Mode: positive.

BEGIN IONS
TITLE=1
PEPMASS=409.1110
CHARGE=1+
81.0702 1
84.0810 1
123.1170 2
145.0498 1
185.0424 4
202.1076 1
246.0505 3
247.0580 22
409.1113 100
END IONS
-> Ion C17H22NaO10+, likely [M+Na]+ of C17H22O10; structure open. Class: Organooxygen compounds. Estimated probability 0.99. Observed at 497 s.
Assigned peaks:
81.0702 C6H9+
123.1170 C9H15+
145.0498 C6H9O4+
185.0424 C6H10NaO5+
246.0505 C11H11NaO5+•
247.0580 C11H12NaO5+
409.1113 precursor
Candidates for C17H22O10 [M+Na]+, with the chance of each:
Sinapic acid O-glucoside, COc1cc(C=CC(=O)O)cc(OC)c1OC1OC(CO)C(O)C(O)C1O, p=48%
Sinapoylhexoside, COc1cc(C=CC(=O)OC2OC(CO)C(O)C(O)C2O)cc(OC)c1O, p=3%
something else, p=49%

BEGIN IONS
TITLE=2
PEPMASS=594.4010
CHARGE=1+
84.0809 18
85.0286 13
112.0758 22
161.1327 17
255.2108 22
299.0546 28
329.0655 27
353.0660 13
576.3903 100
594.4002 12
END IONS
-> Ion C33H56NO8+, likely [M+H]+ of C33H55NO8; structure open. Estimated probability 0.84. Observed at 493 s.
Assigned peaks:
84.0809 C5H10N+
85.0286 C4H5O2+
112.0758 C6H10NO+
161.1327 C12H17+
255.2108 C19H27+
576.3903 C33H54NO7+ (loss of H2O)
594.4002 precursor
Candidates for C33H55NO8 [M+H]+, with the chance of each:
CC1CNC2(OC3CC4C5CCC6CC(OC7OC(CO)C(O)C(O)C7O)CCC6(C)C5CCC4(C)C3C2C)C(O)C1 (in silico), p=13%
something else, p=87%

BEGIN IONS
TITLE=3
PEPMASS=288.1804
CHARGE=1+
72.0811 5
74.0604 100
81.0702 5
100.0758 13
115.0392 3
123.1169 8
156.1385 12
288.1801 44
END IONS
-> Ion C14H26NO5+, likely [M+H]+ of C14H25NO5; structure open. Estimated probability 0.99. Observed at 492 s.
Assigned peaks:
72.0811 C4H10N+
74.0604 C3H8NO+
81.0702 C6H9+
100.0758 C5H10NO+
123.1169 C9H15+
156.1385 C9H18NO+
288.1801 precursor
Candidates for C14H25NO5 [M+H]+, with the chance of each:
COC(=O)CCC(=O)OC1CC(C)(C)N(O)C(C)(C)C1, p=16%
CC1(C)CC(OC(=O)CCCC(=O)O)CC(C)(C)N1O (in silico), p=11%
CC(CC(=O)O)C(=O)OC1CC(C)(C)N(O)C(C)(C)C1, p=4%
something else, p=69%

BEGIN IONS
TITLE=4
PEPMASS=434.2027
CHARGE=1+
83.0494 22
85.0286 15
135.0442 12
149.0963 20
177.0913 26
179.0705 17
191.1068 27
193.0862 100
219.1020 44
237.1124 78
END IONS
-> Ion C19H32NO10+, likely [M+NH4]+ of C19H28O10; structure open. Estimated probability 0.93. Observed at 493 s.
Assigned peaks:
83.0494 C5H7O+
85.0286 C4H5O2+
135.0442 C8H7O2+
149.0963 C10H13O+
177.0913 C11H13O2+
179.0705 C10H11O3+
191.1068 C12H15O2+
193.0862 C11H13O3+
219.1020 C13H15O3+
237.1124 C13H17O4+

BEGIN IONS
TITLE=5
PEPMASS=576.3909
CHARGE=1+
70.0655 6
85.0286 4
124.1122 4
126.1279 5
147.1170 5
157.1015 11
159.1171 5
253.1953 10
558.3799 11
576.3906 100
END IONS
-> The ion is C33H54NO7+. Class: Steroids and steroid derivatives. Estimated probability 1.00. Observed at 511 s.
Assigned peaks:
70.0655 C4H8N+
85.0286 C4H5O2+
124.1122 C8H14N+
126.1279 C8H16N+
147.1170 C11H15+
157.1015 C12H13+
159.1171 C12H15+
253.1953 C19H25+
558.3799 C33H52NO6+ (loss of H2O)
576.3906 precursor

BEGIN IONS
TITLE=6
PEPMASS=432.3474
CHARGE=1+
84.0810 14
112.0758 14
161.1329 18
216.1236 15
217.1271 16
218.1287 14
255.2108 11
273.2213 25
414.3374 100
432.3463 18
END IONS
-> Ion C27H46NO3+, likely [M+H]+ of C27H45NO3; structure open. Class: Steroids and steroid derivatives. Estimated probability 0.92. Observed at 496 s.
Assigned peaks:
84.0810 C5H10N+
112.0758 C6H10NO+
161.1329 C12H17+
255.2108 C19H27+
273.2213 C19H29O+
414.3374 C27H44NO2+ (loss of H2O)
432.3463 precursor
Candidates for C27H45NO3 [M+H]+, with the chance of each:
CC1CNC2(OC3CC4C5CCC6CC(O)CCC6(C)C5CCC4(C)C3C2C)C(O)C1, p=10%
something else, p=90%

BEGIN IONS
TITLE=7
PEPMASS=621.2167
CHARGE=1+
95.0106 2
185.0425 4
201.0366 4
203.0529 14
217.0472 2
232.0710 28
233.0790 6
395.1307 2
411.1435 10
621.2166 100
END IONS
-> Ion C28H38NaO14+, likely [M+Na]+ of C28H38O14; structure open. Estimated probability 0.97. Observed at 503 s.
Assigned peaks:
95.0106 C3H4NaO2+
185.0425 C6H10NaO5+
201.0366 C6H10NaO6+
203.0529 C6H12NaO6+
217.0472 C10H10NaO4+
232.0710 C11H13NaO4+•
233.0790 C11H14NaO4+
395.1307 C17H24NaO9+
411.1435 C21H24NaO7+
621.2166 precursor
Candidates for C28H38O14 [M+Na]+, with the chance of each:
COc1cc(C(OC2OC(CO)C(O)C(O)C2O)C(CO)Oc2c(OC)cc(C=CCO)cc2OC)cc(OC)c1O, p=49%
COc1cc(C(O)C(COC2OC(CO)C(O)C(O)C2O)Oc2c(OC)cc(CC=CO)cc2OC)cc(OC)c1O, p=10%
COc1cc(C(O)C(COC2C(O)OC(CO)C(O)C2O)Oc2c(OC)cc(C=CCO)cc2OC)cc(OC)c1O, p=4%
something else, p=37%

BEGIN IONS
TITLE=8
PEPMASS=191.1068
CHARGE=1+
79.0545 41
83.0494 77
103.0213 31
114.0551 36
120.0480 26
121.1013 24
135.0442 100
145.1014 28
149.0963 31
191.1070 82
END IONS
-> The ion is C12H15O2+. Estimated probability 1.00. Observed at 498 s.
Assigned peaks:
79.0545 C6H7+
83.0494 C5H7O+
121.1013 C9H13+ (loss of C3H2O2)
135.0442 C8H7O2+ (loss of C4H8)
145.1014 C11H13+ (loss of CH2O2)
149.0963 C10H13O+ (loss of C2H2O)
191.1070 precursor

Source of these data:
Source given for the study: Solanum lycopersicum
MS platform: Q Exactive
Sample: extract: methanol-water (1:1); material: soil; method: Scherzo column, positive ESI, Q Exactive
Study: Tomato Endophyte Positive Mode
